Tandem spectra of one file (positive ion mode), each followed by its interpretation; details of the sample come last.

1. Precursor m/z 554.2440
**Vs (>70%)** 213.1122 [C11H17O4+]
**M (10-30%)** 85.0290 [C4H5O2+], 145.0497 [C6H9O4+], 167.0703 [C9H11O3+], 195.1017 [C11H15O3+]
**W (<10%)** 97.0289 [C5H5O2+], 127.0392 [C6H7O3+], 163.0602 [C6H11O5+], 163.0753
Best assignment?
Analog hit: Orcinol gentiobioside | Cc1cc(O)cc(OC2OC(COC3OC(CO)C(O)C(O)C3O)C(O)C(O)C2O)c1 | [M+NH4]+ | delta +88.0524 | +C4H8O2. So [M+NH4]+ of C23H36O14. The link is tentative. Retention time: 198 s.

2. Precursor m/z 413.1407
**Vs (>70%)** 281.0994 [C10H13N6O4+]
**S (30-70%)** 136.0619 [C5H6N5+], 162.0411 [C6H4N5O+]
**M (10-30%)** 120.0658 [C4H10NO3+]
Best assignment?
Formula C15H20N6O8, ion [M+H]+. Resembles N6-Threonylcarbamoyladenosine (CC(O)C(NC(=O)Nc1ncnc2c1ncn2C1OC(CO)C(O)C1O)C(=O)O) but not peak for peak; possibly an isomer. Compound class: Nucleosides, nucleotides, and analogues > Purine nucleosides. Retention time: 198 s.

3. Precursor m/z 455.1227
**Vs (>70%)** 180.0114 [C8H6NO2S+]
**M (10-30%)** 326.0803 [C13H16N3O5S+], 380.0912 [C16H18N3O6S+ (C2H5NO2 lost)]
**W (<10%)** 129.0659, 130.0499, 148.0394 [C8H6NO2+], 177.0332, 179.0485, 182.0273, 199.0715 [C8H11N2O4+], 206.0269 [C10H8NO2S+], 223.0536, 231.0433, 233.0585, 455.1291 [C18H23N4O8S+ (precursor)]
What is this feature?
Ion C18H23N4O8S+, likely [M+H]+ of C18H22N4O8S; structure open. Likely class: Carboxylic acids and derivatives. (p = 1.00). Retention time: 199 s.
Structure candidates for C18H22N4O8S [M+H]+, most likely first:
  NC(CCC(=O)NC(CSc1c(O)c(O)cc2[nH]ccc12)C(=O)NCC(=O)O)C(=O)O (15%)
  NC(CCC(=O)NC(CSc1c[nH]c2cc(O)c(O)cc12)C(=O)NCC(=O)O)C(=O)O (in silico) (4%)
  NC(CCC(=O)NC(CSc1[nH]c2ccc(O)cc2c1O)C(=O)NCC(=O)O)C(=O)O (in silico) (3%)
  other (78%)

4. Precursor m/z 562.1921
**Vs (>70%)** 221.0810 [C12H13O4+]
**S (30-70%)** 207.0654 [C11H11O4+]
**M (10-30%)** 474.2127 [C25H32NO8+ (C2O4 lost)], 518.2028 [C26H32NO10+ (CO2 lost)]
**W (<10%)** 188.0706, 189.0735, 272.1718, 280.1528, 562.2005
What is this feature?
Tentative composition C27H32NO12+. (p = 0.88). Retention time: 201 s.

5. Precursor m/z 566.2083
**Vs (>70%)** 207.0653 [C11H11O4+]
**S (30-70%)** 85.0290 [C4H5O2+], 145.0497 [C6H9O4+], 225.0758 [C11H13O5+]
**M (10-30%)** 97.0289 [C5H5O2+], 127.0392 [C6H7O3+]
**W (<10%)** 61.0292, 69.0342, 91.0394, 109.0289, 144.0658, 162.0762, 163.0602 [C6H11O5+], 175.0390 [C10H7O3+]
What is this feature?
Ion C23H36NO15+, likely [M+NH4]+ of C23H32O15; structure open. Likely class: Organooxygen compounds. (p = 1.00). Retention time: 201 s.
Structure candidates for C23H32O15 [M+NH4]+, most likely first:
  COc1cc(C=CC(=O)O)cc(OC)c1OC1OC(COC2OC(CO)C(O)C(O)C2O)C(O)C(O)C1O (in silico) (15%)
  COc1cc(C=CC(=O)O)cc(OC)c1OC1OC(CO)C(O)C(O)C1OC1OC(CO)C(O)C(O)C1O (in silico) (3%)
  other (82%)

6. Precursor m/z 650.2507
**Vs (>70%)** 105.0187 [C3H5O4+], 127.0392 [C6H7O3+]
**S (30-70%)** 85.0290 [C4H5O2+], 145.0497 [C6H9O4+], 231.0499 [C9H11O7+]
**M (10-30%)** 97.0289 [C5H5O2+], 109.0288 [C6H5O2+], 249.0599
**W (<10%)** 87.0085 [C3H3O3+], 99.0448, 159.0290 [C6H7O5+], 163.0385 [C9H7O3+], 188.0704 [C11H10NO2+], 213.0393 [C9H9O6+], 253.0681, 291.1075 [C12H19O8+], 336.3788, 336.4111
Identity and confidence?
Ion C24H44NO19+, likely [M+NH4]+ of C24H40O19; structure open. Likely class: Organooxygen compounds. (p = 0.98). Retention time: 202 s.

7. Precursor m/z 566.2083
**Vs (>70%)** 207.0652 [C11H11O4+], 225.0757 [C11H13O5+]
**S (30-70%)** 85.0290 [C4H5O2+], 145.0496 [C6H9O4+]
**M (10-30%)** 97.0288 [C5H5O2+], 127.0391 [C6H7O3+]
**W (<10%)** 69.0342, 91.0395 [C3H7O3+], 99.0447, 109.0285, 144.0659, 162.0760, 163.0601 [C6H11O5+], 175.0390 [C10H7O3+]
Annotation?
Ion C23H36NO15+, likely [M+NH4]+ of C23H32O15; structure open. Likely class: Organooxygen compounds. (p = 1.00). Retention time: 202 s.
Structure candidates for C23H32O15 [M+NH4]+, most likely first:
  COc1cc(C=CC(=O)O)cc(OC)c1OC1OC(COC2OC(CO)C(O)C(O)C2O)C(O)C(O)C1O (in silico) (15%)
  COc1cc(C=CC(=O)O)cc(OC)c1OC1OC(CO)C(O)C(O)C1OC1OC(CO)C(O)C(O)C1O (in silico) (3%)
  other (82%)

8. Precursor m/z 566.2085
**Vs (>70%)** 207.0653 [C11H11O4+], 225.0759 [C11H13O5+]
**S (30-70%)** 85.0290 [C4H5O2+], 145.0497 [C6H9O4+]
**M (10-30%)** 127.0391 [C6H7O3+]
**W (<10%)** 69.0343, 91.0395, 97.0288 [C5H5O2+], 99.0448, 109.0289, 129.0548, 144.0657, 155.1178, 163.0602 [C6H11O5+], 175.0394, 186.1599, 437.4324, 492.7304
Annotation?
Ion C23H36NO15+, likely [M+NH4]+ of C23H32O15; structure open. Likely class: Organooxygen compounds. (p = 1.00). Retention time: 202 s.
Structure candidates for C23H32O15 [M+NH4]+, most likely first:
  COc1cc(C=CC(=O)O)cc(OC)c1OC1OC(COC2OC(CO)C(O)C(O)C2O)C(O)C(O)C1O (in silico) (15%)
  COc1cc(C=CC(=O)O)cc(OC)c1OC1OC(CO)C(O)C(O)C1OC1OC(CO)C(O)C(O)C1O (in silico) (3%)
  other (82%)

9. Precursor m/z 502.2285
**Vs (>70%)** 121.0650 [C8H9O+], 152.1070 [C9H14NO+], 340.1754 [C17H26NO6+]
**S (30-70%)** 129.0547 [C6H9O3+], 502.2280 [C23H36NO11+ (precursor)]
**M (10-30%)** 69.0342 [C4H5O+], 85.0289 [C4H5O2+], 111.0444 [C6H7O2+], 127.0391 [C6H7O3+], 145.0496 [C6H9O4+], 189.0758 [C8H13O5+]
**W (<10%)** 71.0498 [C4H7O+], 83.0497 [C5H7O+], 87.0445 [C4H7O2+], 97.0289 [C5H5O2+], 99.0445, 109.0289, 173.0808
Best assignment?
Ion C23H36NO11+, likely [M+H]+ of C23H35NO11; structure open. Likely class: Organooxygen compounds. (p = 0.98). Retention time: 203 s.

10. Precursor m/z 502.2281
**Vs (>70%)** 121.0650 [C8H9O+], 152.1072 [C9H14NO+], 340.1761 [C17H26NO6+]
**S (30-70%)** 129.0549 [C6H9O3+], 502.2307 [C23H36NO11+ (precursor)]
**M (10-30%)** 69.0345 [C4H5O+], 83.0499 [C5H7O+], 85.0293 [C4H5O2+], 87.0448 [C4H7O2+], 127.0398 [C6H7O3+], 145.0505 [C6H9O4+], 189.0766 [C8H13O5+]
**W (<10%)** 97.0296, 111.0442 [C6H7O2+], 113.0408, 119.0050, 260.7714, 455.9651
Which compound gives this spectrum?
Ion C23H36NO11+, likely [M+H]+ of C23H35NO11; structure open. Likely class: Organooxygen compounds. (p = 0.98). Retention time: 205 s.

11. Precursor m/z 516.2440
**Vs (>70%)** 516.2443 [C24H38NO11+ (precursor)]
**S (30-70%)** 121.0650 [C8H9O+], 166.1227 [C10H16NO+]
**M (10-30%)** 85.0290 [C4H5O2+], 129.0548 [C6H9O3+], 354.1911 [C18H28NO6+]
**W (<10%)** 61.0291, 69.0342 [C4H5O+], 71.0499 [C4H7O+], 83.0497 [C5H7O+], 87.0446 [C4H7O2+], 97.0289 [C5H5O2+], 109.0287, 111.0444 [C6H7O2+], 127.0391 [C6H7O3+], 145.0496 [C6H9O4+], 189.0758 [C8H13O5+]
Annotation?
The ion is C24H38NO11+. (p = 0.91). Retention time: 206 s.

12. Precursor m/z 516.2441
**Vs (>70%)** 516.2443 [C24H38NO11+ (precursor)]
**S (30-70%)** 121.0651 [C8H9O+], 166.1227 [C10H16NO+]
**M (10-30%)** 85.0291 [C4H5O2+], 129.0547 [C6H9O3+], 354.1918 [C18H28NO6+]
**W (<10%)** 69.0342 [C4H5O+], 83.0493 [C5H7O+], 87.0443 [C4H7O2+], 97.0286 [C5H5O2+], 111.0443 [C6H7O2+], 127.0390 [C6H7O3+], 145.0491 [C6H9O4+], 189.0758 [C8H13O5+], 386.8824
What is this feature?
The ion is C24H38NO11+. (p = 0.91). Retention time: 208 s.

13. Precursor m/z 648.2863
**Vs (>70%)** 340.1759 [C17H26NO6+]
**S (30-70%)** 85.0289 [C4H5O2+], 121.0651 [C8H9O+], 129.0546 [C6H9O3+], 152.1068 [C9H14NO+]
**M (10-30%)** 71.0499 [C4H7O+], 502.2285 [C23H36NO11+], 648.2869 [C29H46NO15+ (precursor)]
**W (<10%)** 65.9366, 189.0760 [C8H13O5+]
Which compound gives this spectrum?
Ion C29H46NO15+, likely [M+H]+ of C29H45NO15; structure open. Likely class: Organooxygen compounds. (p = 0.90). Retention time: 209 s.

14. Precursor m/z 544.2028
**Vs (>70%)** 137.0598 [C8H9O2+]
**S (30-70%)** 161.0597 [C10H9O2+], 162.0674 [C10H10O2+•], 193.0495 [C10H9O4+], 297.0760 [C17H13O5+], 299.0917 [C17H15O5+], 317.1023 [C17H17O6+], 329.1021
**M (10-30%)** 179.0705 [C10H11O3+]
**W (<10%)** 133.0653 [C9H9O+], 147.0441 [C9H7O2+], 149.0598 [C9H9O2+], 151.0392 [C8H7O3+], 163.0755 [C10H11O2+], 223.0610 [C11H11O5+], 240.0139, 273.1133, 347.1111
What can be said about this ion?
Ion C24H34NO13+, likely [M+NH4]+ of C24H30O13; structure open. Likely class: Lignan glycosides. (p = 0.99). Retention time: 209 s.

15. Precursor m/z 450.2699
**Vs (>70%)** 175.1482 [C13H19+]
**S (30-70%)** 217.1587 [C15H21O+], 235.1692 [C15H23O2+]
**M (10-30%)** 193.1590 [C13H21O+], 199.1481 [C15H19+]
**W (<10%)** 93.0704, 95.0860 [C7H11+], 109.1017, 115.0756, 119.0856 [C9H11+], 133.1012 [C10H13+], 137.0962, 147.1169 [C11H15+], 157.1016, 159.1170 [C12H15+], 173.1328, 179.1069, 187.1479 [C14H19+]
Identity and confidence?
Ion C21H40NO9+, likely [M+NH4]+ of C21H36O9; structure open. (p = 0.97). Retention time: 213 s.

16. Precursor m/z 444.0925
**Vs (>70%)** 356.1128 [C19H18NO6+ (C2O4 lost)], 400.1028 [C20H18NO8+ (CO2 lost)]
**S (30-70%)** 164.0706 [C9H10NO2+], 324.0869 [C18H14NO5+]
**M (10-30%)** 204.0657 [C11H10NO3+]
**W (<10%)** 134.0604, 148.0752, 163.0629, 176.0709 [C10H10NO2+], 293.0805 [C18H13O4+], 296.0920 [C17H14NO4+], 298.1087 [C17H16NO4+], 310.1072 [C18H16NO4+], 336.0867, 338.1018, 342.0956, 354.0981 [C19H16NO6+ (C2H2O4 lost)], 444.0934 [C21H18NO10+ (precursor)]
Annotation?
The ion is best explained as C21H18NO10+. Retention time: 213 s.

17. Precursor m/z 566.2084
**Vs (>70%)** 207.0652 [C11H11O4+]
**S (30-70%)** 225.0758 [C11H13O5+]
**M (10-30%)** 85.0290 [C4H5O2+], 145.0496
**W (<10%)** 97.0289 [C5H5O2+], 127.0391 [C6H7O3+], 144.0658, 163.0602, 175.0391
Annotation?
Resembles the [M+NH4]+ spectrum of 6-O-Vanilloylsucrose (COc1cc(C(=O)OCC2OC(OC3(CO)OC(CO)C(O)C3O)C(O)C(O)C2O)ccc1O, m/z 510.1817); the precursor differs by +C3H4O. Ion C23H36NO15+, neutral C23H32O15. The formula is firmer than the structure. Retention time: 214 s.

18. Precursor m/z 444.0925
**Vs (>70%)** 356.1128 [C19H18NO6+ (C2O4 lost)], 400.1027 [C20H18NO8+ (CO2 lost)]
**S (30-70%)** 164.0706 [C9H10NO2+]
**M (10-30%)** 204.0659 [C11H10NO3+], 324.0867 [C18H14NO5+], 444.0921 [C21H18NO10+ (precursor)]
**W (<10%)** 134.0604, 163.0630, 206.0807 [C11H12NO3+], 296.0919 [C17H14NO4+], 298.1075 [C17H16NO4+], 310.1076 [C18H16NO4+], 311.0927, 336.0857, 338.1007, 342.0976 [C18H16NO6+], 354.0977, 426.1419
What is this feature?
Level 4: C21H18NO10+. Retention time: 216 s.

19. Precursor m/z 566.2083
**Vs (>70%)** 207.0653 [C11H11O4+]
**S (30-70%)** 225.0758 [C11H13O5+]
**M (10-30%)** 85.0290 [C4H5O2+], 145.0495
**W (<10%)** 97.0288 [C5H5O2+], 127.0390 [C6H7O3+], 163.0603, 175.0391, 225.0988
Best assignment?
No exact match. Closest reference: 6-O-Vanilloylsucrose, COc1cc(C(=O)OCC2OC(OC3(CO)OC(CO)C(O)C3O)C(O)C(O)C2O)ccc1O ([M+NH4]+ 510.1817), shifted by +56.0262 (+C3H4O). Likely C23H32O15, observed as [M+NH4]+. The scaffold is a hypothesis. Retention time: 216 s.

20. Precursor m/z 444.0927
**Vs (>70%)** 356.1129 [C19H18NO6+ (C2O4 lost)], 400.1028 [C20H18NO8+ (CO2 lost)]
**M (10-30%)** 164.0706 [C9H10NO2+], 204.0659 [C11H10NO3+], 324.0864 [C18H14NO5+]
**W (<10%)** 134.0606, 160.0433, 176.0711 [C10H10NO2+], 293.0819, 296.0934, 298.1085 [C17H16NO4+], 310.1071 [C18H16NO4+], 311.0922, 338.1025 [C19H16NO5+], 342.0982 [C18H16NO6+], 354.0988, 426.1440, 444.0941 [C21H18NO10+ (precursor)]
Annotation?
The ion is best explained as C21H18NO10+. Retention time: 217 s.

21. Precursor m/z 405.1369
**Vs (>70%)** 361.1468 [C14H26NaO9+ (CO2 lost)], 405.1365 [C15H26NaO11+ (precursor)]
**M (10-30%)** 319.1364 [C12H24NaO8+ (C3H2O3 lost)]
**W (<10%)** 157.0836 [C6H14NaO3+]
Annotation?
Ion C15H26NaO11+, likely [M+Na]+ of C15H26O11; structure open. (p = 0.97). Retention time: 217 s.

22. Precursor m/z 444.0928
**Vs (>70%)** 356.1127 [C19H18NO6+ (C2O4 lost)]
**S (30-70%)** 400.1028 [C20H18NO8+ (CO2 lost)]
**M (10-30%)** 164.0706 [C9H10NO2+], 204.0659 [C11H10NO3+], 324.0866 [C18H14NO5+]
**W (<10%)** 103.0757, 176.0707, 178.0500, 246.0766, 293.0810, 296.0570, 296.0925 [C17H14NO4+], 298.1070 [C17H16NO4+], 310.1073 [C18H16NO4+], 338.1014, 342.0970 [C18H16NO6+], 354.0974, 444.0922 [C21H18NO10+ (precursor)]
Best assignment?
Level 4: C21H18NO10+. Retention time: 220 s.

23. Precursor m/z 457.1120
**Vs (>70%)** 439.1015 [C17H20N4O8P+ (H2O lost)]
**S (30-70%)** 243.0877 [C12H11N4O2+], 359.1349 [C17H19N4O5+ (H3PO4 lost)], 457.1120 [C17H22N4O9P+ (precursor)]
**M (10-30%)** 117.0548 [C5H9O3+], 341.1245, 396.0957 [C16H19N3O7P+ (CH3NO2 lost)], 414.1059 [C16H21N3O8P+ (HNCO lost)], 421.0910 [C17H18N4O7P+ (2 H2O lost)]
**W (<10%)** 57.0343 [C3H5O+], 69.0342 [C4H5O+], 71.0498 [C4H7O+], 81.0341 [C5H5O+], 98.9845 [H4O4P+], 99.0445 [C5H7O2+], 323.1130, 377.1456 [C17H21N4O6+ (HPO3 lost)], 397.0784
What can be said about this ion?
[M+H]+, C17H21N4O9P, Cc1cc2nc3c(=O)[nH]c(=O)nc-3n(CC(O)C(O)C(O)COP(=O)(O)O)c2cc1C, flavin mononucleotide [level 2]. Class: Nucleosides, nucleotides, and analogues / Flavin nucleotides. Retention time: 221 s.

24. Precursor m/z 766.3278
**Vs (>70%)** 147.0441 [C9H7O2+]
**M (10-30%)** 85.0289 [C4H5O2+], 166.1226 [C10H16NO+], 309.0982 [C15H17O7+], 312.1808 [C16H26NO5+]
**W (<10%)** 71.0498 [C4H7O+], 121.0652 [C8H9O+], 129.0547 [C6H9O3+], 165.0542 [C9H9O3+], 291.0854, 479.8362, 620.2698 [C31H42NO12+], 766.3232 [C37H52NO16+ (precursor)]
Best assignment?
Ion C37H52NO16+, likely [M+H]+ of C37H51NO16; structure open. (p = 0.97). Retention time: 222 s.

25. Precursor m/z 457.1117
**Vs (>70%)** 439.1016 [C17H20N4O8P+ (H2O lost)]
**S (30-70%)** 243.0875, 359.1350 [C17H19N4O5+ (H3PO4 lost)], 457.1115 [C17H22N4O9P+ (precursor)]
**M (10-30%)** 117.0550 [C5H9O3+], 341.1246, 396.0952 [C16H19N3O7P+ (CH3NO2 lost)], 414.1057 [C16H21N3O8P+ (HNCO lost)], 421.0908 [C17H18N4O7P+ (2 H2O lost)]
**W (<10%)** 57.0343 [C3H5O+], 69.0343 [C4H5O+], 70.0658 [C4H8N+], 81.0341 [C5H5O+], 98.9847, 99.0445 [C5H7O2+], 337.0702, 377.1460 [C17H21N4O6+ (HPO3 lost)], 440.0854
Annotation?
C17H21N4O9P, seen as [M+H]+. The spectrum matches flavin mononucleotide, Cc1cc2nc3c(=O)[nH]c(=O)nc-3n(CC(O)C(O)C(O)COP(=O)(O)O)c2cc1C (MSI level 2). Belongs to Nucleosides, nucleotides, and analogues / Flavin nucleotides. Retention time: 222 s.

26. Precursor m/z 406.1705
**Vs (>70%)** 167.0703 [C9H11O3+], 209.0809 [C11H13O4+], 227.0913 [C11H15O5+]
**M (10-30%)** 177.0546 [C10H9O3+]
**W (<10%)** 85.0291 [C4H5O2+], 143.0706, 145.0496, 180.0867, 191.0710, 241.1453, 259.1114
What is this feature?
Ion C17H28NO10+, likely [M+NH4]+ of C17H24O10; structure open. Likely class: Organooxygen compounds. (p = 0.99). Retention time: 223 s.
Structure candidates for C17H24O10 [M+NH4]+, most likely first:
  COc1cc(CCC(=O)O)cc(OC)c1OC1OC(CO)C(O)C(O)C1O (in silico) (16%)
  COc1cc(CCC(=O)OC2OC(CO)C(O)C(O)C2O)cc(OC)c1O (in silico) (3%)
  other (81%)

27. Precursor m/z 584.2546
**Vs (>70%)** 207.1016 [C12H15O3+], 225.1121 [C12H17O4+]
**S (30-70%)** 165.0910 [C10H13O2+]
**M (10-30%)** 161.0961 [C11H13O+]
**W (<10%)** 85.0288, 107.0494, 137.0960 [C9H13O+], 145.0497 [C6H9O4+], 147.0805 [C10H11O+], 163.1113, 179.1065, 189.0910 [C12H13O2+], 197.1167, 243.1219
Which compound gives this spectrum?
Ion C24H42NO15+, likely [M+NH4]+ of C24H38O15; structure open. (p = 0.99). Retention time: 228 s.

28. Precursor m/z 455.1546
**Vs (>70%)** 147.0441 [C9H7O2+]
**M (10-30%)** 71.0499 [C4H7O+], 85.0289 [C4H5O2+]
**W (<10%)** 107.0495, 119.0496, 127.0394, 129.0548 [C6H9O3+], 165.0548, 291.0864 [C15H15O6+], 309.0965
Annotation?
The ion is C21H27O11+. (p = 1.00). Retention time: 236 s.

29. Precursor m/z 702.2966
**Vs (>70%)** 331.1538 [C19H23O5+]
**S (30-70%)** 287.1274 [C17H19O4+]
**M (10-30%)** 151.0753 [C9H11O2+], 221.0806 [C12H13O4+], 313.1438 [C19H21O4+]
**W (<10%)** 64.0114, 137.0597 [C8H9O2+], 145.0491, 163.0751, 189.0914 [C12H13O2+], 219.1011 [C13H15O3+], 281.1181, 337.0622, 458.2666, 516.4501, 538.1956, 562.8298
Identity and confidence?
Ion C32H48NO16+, likely [M+NH4]+ of C32H44O16; structure open. Likely class: 2-arylbenzofuran flavonoids. (p = 0.97). Retention time: 238 s.

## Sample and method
Organism listed for the study: Viridiplantae
Mass spectrometer: Orbitrap Fusion
Setting: botanical garden, adult live plants
Study: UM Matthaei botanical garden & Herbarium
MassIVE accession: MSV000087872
